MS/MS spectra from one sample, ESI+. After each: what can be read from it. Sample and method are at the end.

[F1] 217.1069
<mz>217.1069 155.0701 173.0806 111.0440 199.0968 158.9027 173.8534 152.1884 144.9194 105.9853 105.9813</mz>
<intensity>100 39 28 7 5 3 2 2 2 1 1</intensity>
<annotation>"precursor" "C8H11O3+" "C8H13O4+" "C6H7O2+" "C10H15O4+" "" "" "" "" "" ""</annotation>
-> Formula C10H16O5 ([M+H]+), rings plus double bonds: 3. No structure assigned. Retention time: 2.5 min.

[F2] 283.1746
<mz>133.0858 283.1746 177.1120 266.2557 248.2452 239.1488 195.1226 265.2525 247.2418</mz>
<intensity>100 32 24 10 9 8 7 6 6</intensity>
<annotation>"C6H13O3+ (piece *CCOCCOCCO)" "precursor" "C8H17O4+ (piece *CCOCCOCCOCCO)" "" "" "C10H23O6+" "C8H19O5+ (piece *OCCOCCOCCOCCO)" "" ""</annotation>
-> C12H26O7, seen as [M+H]+; assigned to Hexaethylene glycol, OCCOCCOCCOCCOCCOCCO. Class: Organooxygen compounds. Retention time: 3.1 min.
Structure candidates for C12H26O7 [M+H]+, most likely first: Hexaethylene glycol, OCCOCCOCCOCCOCCOCCO: 94%; not listed: 6%

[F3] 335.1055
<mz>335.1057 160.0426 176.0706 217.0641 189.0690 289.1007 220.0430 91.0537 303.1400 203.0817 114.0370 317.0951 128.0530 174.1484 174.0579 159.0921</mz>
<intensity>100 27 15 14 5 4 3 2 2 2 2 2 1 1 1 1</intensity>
<annotation>"precursor" "C6H10NO2S+" "C10H10NO2+" "C8H13N2O3S+" "" "C15H17N2O2S+" "C11H10NO2S+" "C7H7+ benzyl/tropylium" "" "C11H11N2O2+" "C5H8NS+" "C16H17N2O3S+" "C6H10NS+" "" "C7H12NO2S+" ""</annotation>
-> Putatively Penicillin G (C16H18N2O4S, [M+H]+): CC1(C)SC2C(N=C(O)Cc3ccccc3)C(=O)N2C1C(=O)O. (Organic acids and derivatives > Carboxylic acids and derivatives). Retention time: 3.7 min.

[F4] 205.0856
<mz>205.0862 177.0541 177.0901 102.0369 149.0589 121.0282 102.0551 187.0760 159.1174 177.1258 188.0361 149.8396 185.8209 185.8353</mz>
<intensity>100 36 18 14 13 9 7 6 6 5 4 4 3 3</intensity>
<annotation>"precursor" "C10H9O3+" "C11H13O2+" "" "C9H9O2+" "C7H5O2+" "" "C12H11O2+" "" "" "" "" "" ""</annotation>
-> The ion is C12H13O3+. Retention time: 2.7 min.
Structure candidates for C12H14O4 [M+H-H2O]+, most likely first: 4-(4-ethoxyphenyl)-4-oxobutanoic acid, CCOc1ccc(C(=O)CCC(=O)O)cc1: 33%; not listed: 67%

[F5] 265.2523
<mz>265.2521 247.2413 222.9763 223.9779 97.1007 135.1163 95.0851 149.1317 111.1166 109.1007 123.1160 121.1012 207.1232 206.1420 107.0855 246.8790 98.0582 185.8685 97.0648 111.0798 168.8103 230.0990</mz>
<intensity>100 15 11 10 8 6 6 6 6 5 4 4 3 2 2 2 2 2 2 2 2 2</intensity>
<annotation>"precursor" "C18H31+" "" "" "C7H13+" "C10H15+" "C7H11+" "C11H17+" "C8H15+" "C8H13+" "C9H15+" "C9H13+" "" "" "C8H11+" "" "" "" "C6H9O+" "C7H11O+" "" ""</annotation>
-> The ion is C18H33O+. Class: Fatty Acyls. Retention time: 0.3 min.

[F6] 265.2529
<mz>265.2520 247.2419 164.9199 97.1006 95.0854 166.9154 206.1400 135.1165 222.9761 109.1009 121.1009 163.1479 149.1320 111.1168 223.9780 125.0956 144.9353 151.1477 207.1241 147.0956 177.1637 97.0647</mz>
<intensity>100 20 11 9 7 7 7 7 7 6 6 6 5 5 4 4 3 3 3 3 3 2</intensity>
<annotation>"precursor" "C18H31+" "" "C7H13+" "C7H11+" "" "" "C10H15+" "" "C8H13+" "C9H13+" "C12H19+" "C11H17+" "C8H15+" "" "C8H13O+" "" "C11H19+" "" "" "C13H21+" "C6H9O+"</annotation>
-> The ion is C18H33O+. Retention time: 2.5 min.

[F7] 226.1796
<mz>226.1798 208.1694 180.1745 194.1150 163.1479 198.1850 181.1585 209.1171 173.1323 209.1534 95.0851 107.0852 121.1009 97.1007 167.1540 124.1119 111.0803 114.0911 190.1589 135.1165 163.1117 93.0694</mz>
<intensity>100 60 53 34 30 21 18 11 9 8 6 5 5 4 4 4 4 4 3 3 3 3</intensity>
<annotation>"precursor" "C13H22NO+" "C12H22N+" "" "C12H19+" "C12H24NO+" "C12H21O+" "" "C13H17+" "C13H21O2+" "C7H11+" "C8H11+" "C9H13+" "C7H13+" "" "C8H14N+" "C7H11O+" "C6H12NO+" "C13H20N+" "C10H15+" "C11H15O+" "C7H9+"</annotation>
-> The ion is C13H24NO2+. Retention time: 3.2 min.

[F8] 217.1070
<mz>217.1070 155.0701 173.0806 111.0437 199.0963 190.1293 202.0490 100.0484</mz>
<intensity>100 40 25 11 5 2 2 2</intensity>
<annotation>"precursor" "C8H11O3+" "C8H13O4+" "C6H7O2+" "C10H15O4+" "" "" ""</annotation>
-> Level 4: C10H16O5 | [M+H]+. Retention time: 0.4 min.

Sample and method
Organism or sample type: Homo sapiens
Mass spectrometer: LTQ Orbitrap Velos
Preparation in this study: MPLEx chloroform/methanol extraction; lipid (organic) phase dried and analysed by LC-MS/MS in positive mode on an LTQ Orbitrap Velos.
Method: lipidomics, positive mode
Material: Calu-3 2B4 cells
Time: 7 hours
Treatment: MERS-CoV delta4b mutant infection
Dataset: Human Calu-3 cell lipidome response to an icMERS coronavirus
